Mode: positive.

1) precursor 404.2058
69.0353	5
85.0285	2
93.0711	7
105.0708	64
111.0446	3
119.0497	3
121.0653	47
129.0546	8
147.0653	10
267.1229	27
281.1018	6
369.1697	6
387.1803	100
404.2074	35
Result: Likely formula C22H26O6 ([M+NH4]+, ion C22H30NO6+). Estimated probability 0.99. It comes off at 0.5 min.
Ranked candidates for C22H26O6 [M+NH4]+: Cc1ccc(C2OC3COC(c4ccc(C)cc4)OC3C(C(O)CO)O2)cc1 (0.47) | Cc1cccc(C2OC3COC(c4cccc(C)c4)OC3C(C(O)CO)O2)c1 (0.06) | Cc1ccccc1C1OC2COC(c3ccccc3C)OC2C(C(O)CO)O1 (0.05) | Cc1ccc(C2OCC(C3OC(c4ccc(C)cc4)OC3C(O)CO)O2)cc1 (0.04) | none of these (0.38)
Assigned peaks: 404.2074: C22H30NO6+ (precursor) | 387.1803: C22H27O6+ loss of NH3 | 369.1697: C22H25O5+ loss of H2O + NH3 | 281.1018: C14H17O6+ | 267.1229: C14H19O5+ | 147.0653: C6H11O4+ | 129.0546: C6H9O3+ | 121.0653: C8H9O+ | 105.0708: C8H9+ | 93.0711: C7H9+

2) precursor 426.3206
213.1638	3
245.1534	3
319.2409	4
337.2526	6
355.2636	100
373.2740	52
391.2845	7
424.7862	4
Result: [M+NH4]+ of cholic acid (C24H40O5); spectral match. CC(CCC(=O)O)C1CCC2C3C(O)CC4CC(O)CCC4(C)C3CC(O)C12C Isomers are not excluded. Belongs to Steroids and steroid derivatives. It comes off at 0.5 min.
Assigned peaks: 391.2845: C24H39O4+ loss of H2O + NH3 | 373.2740: C24H37O3+ loss of 2 H2O + NH3 | 355.2636: C24H35O2+ loss of H9NO3 | 337.2526: C24H33O+ loss of H11NO4 | 213.1638: C16H21+

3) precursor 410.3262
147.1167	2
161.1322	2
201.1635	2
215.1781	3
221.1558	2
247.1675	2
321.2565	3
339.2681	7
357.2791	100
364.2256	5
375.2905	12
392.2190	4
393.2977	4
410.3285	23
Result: [M+NH4]+ of C24H40O4: ChenoDeoxyCholic acid, CC(CCC(=O)O)C1CCC2C3C(O)CC4CC(O)CCC4(C)C3CCC12C, or an isomer much like it. Likely class: Steroids and steroid derivatives. Estimated probability 0.96. It comes off at 0.6 min.
Ranked candidates for C24H40O4 [M+NH4]+: Deoxycholic acid, CC(CCC(=O)O)C1CCC2C3CCC4CC(O)CCC4(C)C3CC(O)C12C (0.30) | ChenoDeoxyCholic acid, CC(CCC(=O)O)C1CCC2C3C(O)CC4CC(O)CCC4(C)C3CCC12C (0.11) | Hyodeoxycholic acid, CC(CCC(=O)O)C1CCC2C3CC(O)C4CC(O)CCC4(C)C3CCC12C (0.09) | 11beta,12beta-Dihydroxy-5beta-cholan-24-oic Acid, CC(CCC(=O)O)C1CCC2C3CCC4CCCCC4(C)C3C(O)C(O)C12C (0.05) | CC(CCC(=O)O)C1CCC2C3CCC4CC(O)CCC4(C)C3C(O)CC12C (0.05) | none of these (0.40)
Assigned peaks: 410.3285: C24H44NO4+ (precursor) | 393.2977: C24H41O4+ loss of NH3 | 375.2905: C24H39O3+ loss of H2O + NH3 | 357.2791: C24H37O2+ loss of 2 H2O + NH3 | 339.2681: C24H35O+ loss of H9NO3

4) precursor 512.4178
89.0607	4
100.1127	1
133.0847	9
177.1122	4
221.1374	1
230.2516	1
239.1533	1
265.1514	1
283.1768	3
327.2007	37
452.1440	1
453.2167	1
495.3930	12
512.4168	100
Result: Likely formula C26H54O8 ([M+NH4]+, ion C26H58NO8+). Likely class: Organooxygen compounds. Estimated probability 0.97. It comes off at 0.9 min.
Ranked candidates for C26H54O8 [M+NH4]+: Dodecylheptaglycol, CCCCCCCCCCCCOCCOCCOCCOCCOCCOCCOCCO (0.14) | CCCCCCCCCCC(C)OCCOCCOCCOCCOCCOCCOCCO (in silico) (0.07) | CCCCCCCC(CCCC)OCCOCCOCCOCCOCCOCCOCCO (0.06) | none of these (0.73)
Assigned peaks: 512.4168: C26H58NO8+ (precursor) | 495.3930: C26H55O8+ loss of NH3 | 327.2007: C14H31O8+ | 283.1768: C12H27O7+ | 177.1122: C8H17O4+ | 89.0607: C4H9O2+

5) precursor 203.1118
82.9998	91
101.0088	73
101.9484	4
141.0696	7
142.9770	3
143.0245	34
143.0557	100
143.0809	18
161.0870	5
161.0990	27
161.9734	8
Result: No annotation. It comes off at 0.9 min.

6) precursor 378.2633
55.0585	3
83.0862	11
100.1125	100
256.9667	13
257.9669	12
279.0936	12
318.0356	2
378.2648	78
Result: Likely formula C22H35NO4 ([M+H]+, ion C22H36NO4+). Likely class: Benzene and substituted derivatives. Estimated probability 0.94. It comes off at 1.1 min.
Assigned peaks: 378.2648: C22H36NO4+ (precursor) | 100.1125: C6H14N+ | 83.0862: C6H11+

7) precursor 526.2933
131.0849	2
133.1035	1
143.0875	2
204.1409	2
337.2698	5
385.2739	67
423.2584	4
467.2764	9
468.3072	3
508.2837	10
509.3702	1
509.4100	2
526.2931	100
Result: Level 3: LPE 22:6 | C27H44NO7P | [M+H]+. Double-bond position and branching are not determined. It comes off at 1.1 min.
Assigned peaks: 526.2931: C27H45NO7P+ (precursor) | 508.2837: C27H43NO6P+ loss of H2O | 385.2739: C25H37O3+

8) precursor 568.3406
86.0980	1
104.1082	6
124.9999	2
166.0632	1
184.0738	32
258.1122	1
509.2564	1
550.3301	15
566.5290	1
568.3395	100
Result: Level 3: LPC 22:6 | C30H50NO7P | [M+H]+. The chain is known only by its carbons and double bonds. It comes off at 1.2 min.
Assigned peaks: 568.3395: C30H51NO7P+ (precursor) | 550.3301: C30H49NO6P+ loss of H2O | 184.0738: C5H15NO4P+ | 124.9999: C2H6O4P+ | 104.1082: C5H14NO+

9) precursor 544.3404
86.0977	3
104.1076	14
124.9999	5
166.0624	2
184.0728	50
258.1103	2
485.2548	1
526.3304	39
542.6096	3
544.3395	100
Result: [M+H]+ of LPC 20:4, C28H50NO7P (rule-based lipid annotation). It comes off at 1.3 min.
Assigned peaks: 544.3395: C28H51NO7P+ (precursor) | 526.3304: C28H49NO6P+ loss of H2O | 258.1103: C8H21NO6P+ | 184.0728: C5H15NO4P+ | 124.9999: C2H6O4P+ | 104.1076: C5H14NO+ | 86.0977: C5H12N+

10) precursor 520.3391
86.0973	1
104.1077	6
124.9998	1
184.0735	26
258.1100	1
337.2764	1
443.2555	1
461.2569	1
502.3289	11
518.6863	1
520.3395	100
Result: Lipid: LPC 18:2 (C26H50NO7P, [M+H]+). Double-bond position and branching are not determined. It comes off at 1.4 min.
Assigned peaks: 520.3395: C26H51NO7P+ (precursor) | 502.3289: C26H49NO6P+ loss of H2O | 184.0735: C5H15NO4P+ | 124.9998: C2H6O4P+ | 104.1077: C5H14NO+

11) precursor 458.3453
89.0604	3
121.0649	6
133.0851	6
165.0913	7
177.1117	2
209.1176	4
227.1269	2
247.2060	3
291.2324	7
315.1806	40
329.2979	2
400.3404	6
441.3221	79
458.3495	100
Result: Likely formula C25H44O6 ([M+NH4]+, ion C25H48NO6+). Likely class: Benzene and substituted derivatives. Estimated probability 0.99. It comes off at 1.5 min.
Ranked candidates for C25H44O6 [M+NH4]+: CCCCCCC(C)(C)c1ccc(OCCOCCOCCOCCOCCO)cc1 (0.50) | CCCCCCCCCc1ccc(OCCOCCOCCOCCOCCO)cc1 (0.06) | CCC(C)CCC(CC)c1ccc(OCCOCCOCCOCCOCCO)cc1 (0.04) | CCCCCC(C)(CC)c1ccc(OCCOCCOCCOCCOCCO)cc1 (0.04) | none of these (0.36)
Assigned peaks: 458.3495: C25H48NO6+ (precursor) | 441.3221: C25H45O6+ loss of NH3 | 400.3404: C23H46NO4+ loss of C2H2O2 | 315.1806: C16H27O6+ | 209.1176: C12H17O3+ | 165.0913: C10H13O2+ | 121.0649: C8H9O+

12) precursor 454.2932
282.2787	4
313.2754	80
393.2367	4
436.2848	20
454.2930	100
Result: LPE 16:0, C21H44NO7P, [M+H]+; lysophosphatidylethanolamine by its class-specific fragments. Branching and the place of the chain on the backbone are not determined. It comes off at 1.6 min.
Assigned peaks: 454.2930: C21H45NO7P+ (precursor) | 436.2848: C21H43NO6P+ loss of H2O | 313.2754: C19H37O3+ | 282.2787: C18H36NO+

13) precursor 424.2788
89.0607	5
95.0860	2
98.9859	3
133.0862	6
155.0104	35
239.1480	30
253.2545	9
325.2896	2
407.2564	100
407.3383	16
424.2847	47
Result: Unassigned. It comes off at 1.7 min.

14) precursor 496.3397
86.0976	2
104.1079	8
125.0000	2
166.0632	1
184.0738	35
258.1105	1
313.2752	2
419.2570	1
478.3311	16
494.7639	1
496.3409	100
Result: Fragments are those of a lysophosphatidylcholine. Mass fits LPC 16:0, C24H50NO7P, as [M+H]+. It comes off at 1.7 min.
Assigned peaks: 496.3409: C24H51NO7P+ (precursor) | 478.3311: C24H49NO6P+ loss of H2O | 313.2752: C19H37O3+ | 184.0738: C5H15NO4P+ | 125.0000: C2H6O4P+ | 104.1079: C5H14NO+ | 86.0976: C5H12N+

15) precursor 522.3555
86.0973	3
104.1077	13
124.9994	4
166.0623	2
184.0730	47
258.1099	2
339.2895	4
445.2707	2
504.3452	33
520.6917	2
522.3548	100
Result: Level 3: LPC 18:1 | C26H52NO7P | [M+H]+. It comes off at 1.8 min.
Assigned peaks: 522.3548: C26H53NO7P+ (precursor) | 504.3452: C26H51NO6P+ loss of H2O | 339.2895: C21H39O3+ | 258.1099: C8H21NO6P+ | 184.0730: C5H15NO4P+ | 124.9994: C2H6O4P+ | 104.1077: C5H14NO+ | 86.0973: C5H12N+

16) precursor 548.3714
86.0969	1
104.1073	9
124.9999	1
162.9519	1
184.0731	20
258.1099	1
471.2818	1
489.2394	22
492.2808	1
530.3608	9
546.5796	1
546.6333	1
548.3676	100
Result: [M+H]+ of LPC 20:2, C28H54NO7P (rule-based lipid annotation). Double-bond position and branching are not determined. It comes off at 1.9 min.
Assigned peaks: 548.3676: C28H55NO7P+ (precursor) | 530.3608: C28H53NO6P+ loss of H2O | 184.0731: C5H15NO4P+ | 104.1073: C5H14NO+ | 86.0969: C5H12N+

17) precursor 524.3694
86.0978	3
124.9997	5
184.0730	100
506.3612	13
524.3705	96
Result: Lipid LPC 18:0 (C26H54NO7P, [M+H]+), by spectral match. Branching and the place of the chain on the backbone are not determined. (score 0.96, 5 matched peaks). It comes off at 2.2 min.
Assigned peaks: 524.3705: C26H55NO7P+ (precursor) | 506.3612: C26H53NO6P+ loss of H2O | 184.0730: C5H15NO4P+

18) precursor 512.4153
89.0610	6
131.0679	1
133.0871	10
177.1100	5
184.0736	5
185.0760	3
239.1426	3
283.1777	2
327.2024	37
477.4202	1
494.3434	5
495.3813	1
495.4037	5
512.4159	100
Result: Likely formula C26H54O8 ([M+NH4]+, ion C26H58NO8+). Likely class: Organooxygen compounds. Estimated probability 0.93. It comes off at 2.2 min.
Ranked candidates for C26H54O8 [M+NH4]+: Dodecylheptaglycol, CCCCCCCCCCCCOCCOCCOCCOCCOCCOCCOCCO (0.13) | CCCCCCCCCCC(C)OCCOCCOCCOCCOCCOCCOCCO (in silico) (0.07) | CCCCCCCC(CCCC)OCCOCCOCCOCCOCCOCCOCCO (0.06) | none of these (0.74)
Assigned peaks: 512.4159: C26H58NO8+ (precursor) | 327.2024: C14H31O8+ | 283.1777: C12H27O7+ | 184.0736: C9H12O4+• | 133.0871: C6H13O3+ | 89.0610: C4H9O2+

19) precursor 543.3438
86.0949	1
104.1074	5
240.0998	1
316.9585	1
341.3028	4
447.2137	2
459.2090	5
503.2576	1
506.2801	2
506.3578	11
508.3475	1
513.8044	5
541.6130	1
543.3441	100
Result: Not annotated. It comes off at 2.2 min.

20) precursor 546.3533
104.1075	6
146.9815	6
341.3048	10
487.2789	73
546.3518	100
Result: LPC 18:0, C26H54NO7P, [M+Na]+ (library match). Belongs to lysophosphatidylcholine. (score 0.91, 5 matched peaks). It comes off at 2.2 min.
Assigned peaks: 546.3518: C26H54NNaO7P+ (precursor) | 487.2789: C23H45NaO7P+ loss of C3H9N | 341.3048: C21H41O3+ | 146.9815: C2H5NaO4P+ | 104.1075: C5H14NO+

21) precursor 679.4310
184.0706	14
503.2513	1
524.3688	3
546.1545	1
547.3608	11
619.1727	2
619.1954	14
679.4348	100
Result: Unassigned. It comes off at 2.3 min.

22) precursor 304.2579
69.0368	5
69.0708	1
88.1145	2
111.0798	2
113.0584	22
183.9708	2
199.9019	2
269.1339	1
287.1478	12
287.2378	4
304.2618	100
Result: No annotation. It comes off at 2.7 min.

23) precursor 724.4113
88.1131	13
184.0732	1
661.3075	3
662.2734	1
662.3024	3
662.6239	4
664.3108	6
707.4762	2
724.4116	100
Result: Unassigned. It comes off at 2.7 min.

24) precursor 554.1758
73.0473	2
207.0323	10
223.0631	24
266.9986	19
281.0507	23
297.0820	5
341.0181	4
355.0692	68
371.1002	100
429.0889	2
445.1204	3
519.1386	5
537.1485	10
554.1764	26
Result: No annotation. It comes off at 3.0 min.

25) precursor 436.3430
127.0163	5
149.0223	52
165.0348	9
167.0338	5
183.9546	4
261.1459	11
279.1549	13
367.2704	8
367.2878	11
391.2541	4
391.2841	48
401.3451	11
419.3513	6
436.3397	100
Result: The ion is C26H46NO4+. Likely class: Benzene and substituted derivatives. Estimated probability 1.00. It comes off at 3.1 min.
Assigned peaks: 436.3397: C26H46NO4+ (precursor) | 391.2841: C24H39O4+ loss of C2H7N | 367.2878: C25H37NO+• | 367.2704: C21H37NO4+• | 167.0338: C8H7O4+ | 149.0223: C8H5O3+

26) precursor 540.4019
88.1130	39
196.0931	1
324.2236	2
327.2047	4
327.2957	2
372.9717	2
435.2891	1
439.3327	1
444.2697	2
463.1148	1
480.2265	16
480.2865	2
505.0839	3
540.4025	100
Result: Unassigned. It comes off at 3.2 min.

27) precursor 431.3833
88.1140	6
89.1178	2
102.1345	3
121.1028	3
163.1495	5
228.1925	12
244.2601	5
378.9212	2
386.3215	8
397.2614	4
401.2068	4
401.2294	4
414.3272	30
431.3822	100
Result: Unassigned. It comes off at 3.3 min.

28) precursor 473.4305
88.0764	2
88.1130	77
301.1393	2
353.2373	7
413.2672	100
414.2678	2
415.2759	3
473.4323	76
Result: No annotation. It comes off at 3.3 min.

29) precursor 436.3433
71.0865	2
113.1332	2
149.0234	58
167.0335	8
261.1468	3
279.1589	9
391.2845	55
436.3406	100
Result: Likely formula C26H42O4 ([M+NH4]+, ion C26H46NO4+). Likely class: Benzene and substituted derivatives. Estimated probability 0.94. It comes off at 3.5 min.
Assigned peaks: 436.3406: C26H46NO4+ (precursor) | 391.2845: C24H39O4+ loss of C2H7N | 279.1589: C16H23O4+ | 167.0335: C8H7O4+ | 149.0234: C8H5O3+

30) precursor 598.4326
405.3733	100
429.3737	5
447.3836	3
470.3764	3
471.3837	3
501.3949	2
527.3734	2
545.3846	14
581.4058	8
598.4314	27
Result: Likely formula C33H56O8 ([M+NH4]+, ion C33H60NO8+). Estimated probability 0.95. It comes off at 3.8 min.
Ranked candidates for C33H56O8 [M+NH4]+: CCCCCCCCCCCCCCCCCCCCCc1cc(O)cc(OC2OC(C(=O)O)C(O)C(O)C2O)c1 (in silico) (0.21) | none of these (0.79)
Assigned peaks: 598.4314: C33H60NO8+ (precursor) | 581.4058: C33H57O8+ loss of NH3 | 545.3846: C33H53O6+ loss of 2 H2O + NH3 | 429.3737: C29H49O2+ | 405.3733: C27H49O2+

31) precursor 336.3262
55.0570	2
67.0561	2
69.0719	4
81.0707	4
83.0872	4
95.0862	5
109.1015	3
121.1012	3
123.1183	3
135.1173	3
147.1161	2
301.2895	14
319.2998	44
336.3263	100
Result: The ion is C22H42NO+. Estimated probability 0.99. It comes off at 3.8 min.
Assigned peaks: 336.3263: C22H42NO+ (precursor) | 319.2998: C22H39O+ loss of NH3 | 301.2895: C22H37+ loss of H2O + NH3 | 147.1161: C11H15+ | 135.1173: C10H15+ | 121.1012: C9H13+ | 109.1015: C8H13+ | 95.0862: C7H11+ | 81.0707: C6H9+

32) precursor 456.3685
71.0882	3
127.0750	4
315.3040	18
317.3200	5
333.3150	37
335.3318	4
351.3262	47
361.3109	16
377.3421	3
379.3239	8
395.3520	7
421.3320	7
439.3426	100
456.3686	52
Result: Likely formula C26H46O5 ([M+NH4]+, ion C26H50NO5+). Estimated probability 0.99. It comes off at 4.0 min.
Ranked candidates for C26H46O5 [M+NH4]+: CCCCCCCCCCCCCCCCCC=C1CC(CO)(COC(C)=O)OC1=O (0.46) | none of these (0.54)
Assigned peaks: 456.3686: C26H50NO5+ (precursor) | 439.3426: C26H47O5+ loss of NH3 | 421.3320: C26H45O4+ loss of H2O + NH3 | 395.3520: C25H47O3+ loss of CH3NO2 | 379.3239: C24H43O3+ loss of C2H7NO2 | 361.3109: C24H41O2+ loss of C2H9NO3 | 351.3262: C23H43O2+ | 335.3318: C23H43O+ | 333.3150: C23H41O+ | 317.3200: C23H41+ | 315.3040: C23H39+

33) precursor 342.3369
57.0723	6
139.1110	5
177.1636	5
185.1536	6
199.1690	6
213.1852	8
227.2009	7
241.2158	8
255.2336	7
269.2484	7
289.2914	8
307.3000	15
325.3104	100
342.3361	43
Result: The ion is C21H44NO2+. Estimated probability 0.95. It comes off at 4.0 min.
Assigned peaks: 342.3361: C21H44NO2+ (precursor) | 325.3104: C21H41O2+ loss of NH3 | 307.3000: C21H39O+ loss of H2O + NH3 | 289.2914: C21H37+ loss of 2 H2O + NH3 | 269.2484: C17H33O2+ loss of C4H11N | 255.2336: C16H31O2+ loss of C5H13N | 241.2158: C15H29O2+ | 227.2009: C14H27O2+ | 213.1852: C13H25O2+ | 199.1690: C12H23O2+ | 185.1536: C11H21O2+ | 177.1636: C13H21+ | 139.1110: C9H15O+

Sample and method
Source: Rattus norvegicus
Sample: method: RP LC-QTOF; material: plasma
Project: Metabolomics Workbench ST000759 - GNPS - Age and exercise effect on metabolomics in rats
